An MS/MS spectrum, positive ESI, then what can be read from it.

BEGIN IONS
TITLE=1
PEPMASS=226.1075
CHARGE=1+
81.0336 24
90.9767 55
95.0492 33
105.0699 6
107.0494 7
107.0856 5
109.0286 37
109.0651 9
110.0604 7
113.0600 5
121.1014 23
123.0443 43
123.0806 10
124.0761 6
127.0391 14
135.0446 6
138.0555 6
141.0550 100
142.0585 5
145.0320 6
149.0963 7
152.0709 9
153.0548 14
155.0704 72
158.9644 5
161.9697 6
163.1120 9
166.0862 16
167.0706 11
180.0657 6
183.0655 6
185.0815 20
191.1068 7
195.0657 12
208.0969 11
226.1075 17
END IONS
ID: Ion formula C11H16NO4+; adduct and structure open. Retention time: 2.8 min.
Assigned peaks: 81.0336 C5H5O+; 95.0492 C6H7O+; 105.0699 C8H9+; 107.0494 C7H7O+; 107.0856 C8H11+; 109.0286 C6H5O2+; 109.0651 C7H9O+; 110.0604 C6H8NO+; 113.0600 C6H9O2+; 121.1014 C9H13+; 123.0443 C7H7O2+; 123.0806 C8H11O+; 124.0761 C7H10NO+; 127.0391 C6H7O3+ loss of C5H9NO; 135.0446 C8H7O2+ loss of C3H9NO2; 138.0555 C7H8NO2+ loss of C4H8O2; 141.0550 C7H9O3+ loss of C4H7NO; 149.0963 C10H13O+ loss of CH3NO3; 152.0709 C8H10NO2+ loss of C3H6O2; 153.0548 C8H9O3+ loss of C3H7NO; 155.0704 C8H11O3+ loss of C3H5NO; 166.0862 C9H12NO2+ loss of C2H4O2; 167.0706 C9H11O3+ loss of C2H5NO; 180.0657 C9H10NO3+ loss of C2H6O; 183.0655 C9H11O4+ loss of C2H5N; 185.0815 C9H13O4+ loss of C2H3N; 195.0657 C10H11O4+ loss of CH5N; 208.0969 C11H14NO3+ loss of H2O; 226.1075 C11H16NO4+ (precursor)
